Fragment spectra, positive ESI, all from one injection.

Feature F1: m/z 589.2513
166.0866:999[C9H12NO2+] 295.1294:565[C14H19N2O5+] 120.0810:307[C8H10N+] 278.1028:98[C14H16NO5+] 167.0900:55 296.1331:53 232.0972:40 130.0500:20 186.0916:14 277.1185:13 121.0844:13 149.0602:11 279.1064:10
What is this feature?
Composition C28H37N4O10+; not identified further. Class: Carboxylic acids and derivatives. Observed at 92 s.

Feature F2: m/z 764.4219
764.4217:999[C39H59N5NaO9+ precursor] 398.1330:762 165.1001:174[C7H14N2NaO+] 399.1365:77 389.2783:74 609.5456:25 228.0272:24 123.0805:21 123.0418:21 111.0808:14 746.4105:13 137.0964:12 137.0576:11 390.2817:10 101.0599:10 223.1372:9 209.0789:9 577.5227:8 608.5357:8 298.8899:8 139.0756:8 115.0755:8
Best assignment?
Likely formula C39H59N5O9 ([M+Na]+, ion C39H59N5NaO9+). Class: Carboxylic acids and derivatives. Observed at 471 s.

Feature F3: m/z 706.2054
201.0397:999[C8H9O6+] 145.0498:716[C6H9O4+] 315.0716:571[C13H15O9+] 333.0822:481[C13H17O10+] 115.0392:209[C5H7O3+] 229.0711:196[C10H13O6+] 143.0342:163[C6H7O4+] 189.0396:130[C7H9O6+] 171.0291:123[C7H7O5+] 219.0503:121[C8H11O7+] 247.0818:95[C10H15O7+] 316.0753:50 211.0604:48[C10H11O5+] 202.0430:48 334.0854:42 365.1062:35 105.0185:31 187.0605:26 133.0499:25 407.0831:19 146.0529:18 139.0392:15
Which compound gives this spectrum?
The ion is best explained as C25H40NO22+. Observed at 36 s.

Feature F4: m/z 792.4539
792.4529:999[C41H63N5NaO9+ precursor] 398.1329:793 165.1002:138[C7H14N2NaO+] 399.1364:76 417.3092:67 774.4414:24 228.0271:24 197.0788:22 123.0804:21 123.0418:20 111.0806:16 109.0646:15 137.0575:15 352.1272:13 711.2433:10 689.5846:10 255.1201:10 181.0846:10 506.3996:9 121.1011:9 493.1276:9 195.0991:9
Annotation?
Likely formula C41H63N5O9 ([M+Na]+, ion C41H63N5NaO9+). Class: Carboxylic acids and derivatives. Observed at 492 s.
Candidates for C41H63N5O9 [M+Na]+, with the chance of each: CCCCCCCCCCCCCC(OC(=O)C(CCCCN(O)C(C)=O)NC(=O)c1coc(-c2ccccc2)n1)C(C)C(=O)NC1CCCCN(O)C1=O (in silico) 0.06; Nocardimicin E, CCCCCCCCCCCCCC(OC(=O)C(CCCCN(O)C(C)=O)NC(=O)c1coc(-c2ccccc2O)n1)C(C)C(=O)NC1CCCCNC1=O 0.04; none of these 0.90

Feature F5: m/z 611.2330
317.1115:999 188.0686:470[C9H11NNaO2+] 152.0321:152[C5H7NNaO3+] 299.1010:112[C14H16N2NaO4+] 318.1147:86 335.1096:34 189.0719:25 272.0904:21 371.1460:18 482.1778:18 300.0844:16 353.1356:11 446.1423:11 281.0905:10
Which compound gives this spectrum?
Composition C28H36N4NaO10+; not identified further. Class: Carboxylic acids and derivatives. Observed at 92 s.

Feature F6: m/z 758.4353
145.0974:999[C6H13N2O2+] 100.0758:723[C5H10NO+] 367.2961:667[C21H39N2O3+] 332.1245:345[C16H18N3O5+] 142.0865:317[C7H12NO2+] 171.0766:246[C7H11N2O3+] 392.1460:207[C18H22N3O7+] 126.0915:137[C7H12NO+] 350.1353:120[C16H20N3O6+] 223.2062:117[C15H27O+] 385.3072:80[C21H41N2O4+] 368.2992:79 374.1347:64[C18H20N3O6+] 349.2856:63[C21H37N2O2+] 128.0708:54[C6H10NO2+] 123.0419:50 333.1280:47 205.0609:40 701.4713:35 127.0867:31 206.0451:30 123.0806:28
What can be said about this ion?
Likely formula C39H59N5O10 ([M+H]+, ion C39H60N5O10+). Class: Carboxylic acids and derivatives. Observed at 471 s.
Candidates for C39H59N5O10 [M+H]+, with the chance of each: Nocardimicin B, CCCCCCCCCCCC(OC(=O)C(CCCCN(O)C(C)=O)NC(=O)c1coc(-c2ccccc2O)n1)C(C)C(=O)NC1CCCCN(O)C1=O 0.49; none of these 0.51

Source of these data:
Organism or sample type: Streptomyces sp.
Mass spectrometer: Q Exactive
Time: 14 days
Material: culture extract
Medium: ISP-2 agar
Method: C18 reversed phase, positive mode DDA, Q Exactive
Extract: methanol
Title: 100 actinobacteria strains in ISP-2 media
